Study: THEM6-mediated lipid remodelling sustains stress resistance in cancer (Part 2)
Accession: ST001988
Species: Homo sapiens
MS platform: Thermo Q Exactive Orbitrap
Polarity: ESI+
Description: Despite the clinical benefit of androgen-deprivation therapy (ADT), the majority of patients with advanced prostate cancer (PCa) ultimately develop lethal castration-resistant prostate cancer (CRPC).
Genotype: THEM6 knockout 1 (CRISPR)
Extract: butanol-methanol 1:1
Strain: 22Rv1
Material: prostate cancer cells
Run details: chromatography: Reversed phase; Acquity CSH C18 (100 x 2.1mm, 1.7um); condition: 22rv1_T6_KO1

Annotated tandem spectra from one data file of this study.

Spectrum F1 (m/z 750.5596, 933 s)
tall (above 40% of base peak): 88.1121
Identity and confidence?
No annotation.

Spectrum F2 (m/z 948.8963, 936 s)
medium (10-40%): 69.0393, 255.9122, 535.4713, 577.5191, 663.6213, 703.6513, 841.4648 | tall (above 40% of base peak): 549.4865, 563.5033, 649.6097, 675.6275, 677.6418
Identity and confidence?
Level 3: TG 57:1 | C60H114O6 | [M+NH4]+. Only the total of carbons and double bonds is known.
Peak formulas, by exact mass: 535.4713 C34H63O4+; 549.4865 C35H65O4+; 563.5033 C36H67O4+; 577.5191 C37H69O4+; 675.6275 C44H83O4+; 677.6418 C44H85O4+

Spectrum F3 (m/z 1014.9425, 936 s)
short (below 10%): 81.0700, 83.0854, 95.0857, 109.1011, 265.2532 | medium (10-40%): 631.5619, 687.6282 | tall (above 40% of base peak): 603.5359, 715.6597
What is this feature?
[M+NH4]+ of TG 62:3, C65H120O6 (rule-based lipid annotation). Sum composition; the individual chains are not resolved.
Peak formulas, by exact mass: 81.0700 C6H9+; 83.0854 C6H11+; 95.0857 C7H11+; 109.1011 C8H13+; 265.2532 C18H33O+; 603.5359 C39H71O4+; 687.6282 C45H83O4+; 715.6597 C47H87O4+

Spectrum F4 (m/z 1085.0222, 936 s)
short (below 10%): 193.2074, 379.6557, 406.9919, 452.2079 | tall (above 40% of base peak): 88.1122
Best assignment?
Not annotated.

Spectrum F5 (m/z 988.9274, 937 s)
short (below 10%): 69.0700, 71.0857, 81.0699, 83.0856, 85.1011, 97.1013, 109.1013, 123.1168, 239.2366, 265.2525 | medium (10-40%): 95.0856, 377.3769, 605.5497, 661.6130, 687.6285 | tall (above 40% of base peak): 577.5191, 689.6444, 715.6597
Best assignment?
Level 3: TG 60:2 | C63H118O6 | [M+NH4]+. Only the total of carbons and double bonds is known.
Peak formulas, by exact mass: 69.0700 C5H9+; 71.0857 C5H11+; 81.0699 C6H9+; 83.0856 C6H11+; 85.1011 C6H13+; 95.0856 C7H11+; 97.1013 C7H13+; 109.1013 C8H13+; 123.1168 C9H15+; 239.2366 C16H31O+; 265.2525 C18H33O+; 377.3769 C26H49O+; 577.5191 C37H69O4+; 605.5497 C39H73O4+; 661.6130 C43H81O4+; 687.6285 C45H83O4+; 689.6444 C45H85O4+; 715.6597 C47H87O4+

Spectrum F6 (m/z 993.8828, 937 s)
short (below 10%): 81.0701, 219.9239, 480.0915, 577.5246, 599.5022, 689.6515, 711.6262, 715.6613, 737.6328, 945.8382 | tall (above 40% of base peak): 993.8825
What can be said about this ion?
Ion formula probably C63H118NaO6+.
Peak formulas, by exact mass: 81.0701 C6H9+; 715.6613 C47H87O4+; 993.8825 C63H118NaO6+ (precursor)

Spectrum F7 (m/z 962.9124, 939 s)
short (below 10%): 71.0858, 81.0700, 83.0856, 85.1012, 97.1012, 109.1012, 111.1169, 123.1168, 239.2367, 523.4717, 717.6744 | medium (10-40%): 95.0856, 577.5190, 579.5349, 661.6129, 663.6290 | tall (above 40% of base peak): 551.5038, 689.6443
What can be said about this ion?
Lipid: TG 58:1 (C61H116O6, [M+NH4]+).
Peak formulas, by exact mass: 71.0858 C5H11+; 81.0700 C6H9+; 83.0856 C6H11+; 85.1012 C6H13+; 95.0856 C7H11+; 97.1012 C7H13+; 109.1012 C8H13+; 111.1169 C8H15+; 123.1168 C9H15+; 239.2367 C16H31O+; 551.5038 C35H67O4+; 577.5190 C37H69O4+; 579.5349 C37H71O4+; 661.6129 C43H81O4+; 663.6290 C43H83O4+; 689.6443 C45H85O4+; 717.6744 C47H89O4+

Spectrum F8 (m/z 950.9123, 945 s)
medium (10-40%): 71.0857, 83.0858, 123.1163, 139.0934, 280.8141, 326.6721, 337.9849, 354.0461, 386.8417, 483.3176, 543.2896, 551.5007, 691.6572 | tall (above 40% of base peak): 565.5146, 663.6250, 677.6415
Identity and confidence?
Level 3: TG 57:0 | C60H116O6 | [M+NH4]+.
Peak formulas, by exact mass: 71.0857 C5H11+; 83.0858 C6H11+; 123.1163 C9H15+; 677.6415 C44H85O4+; 691.6572 C45H87O4+
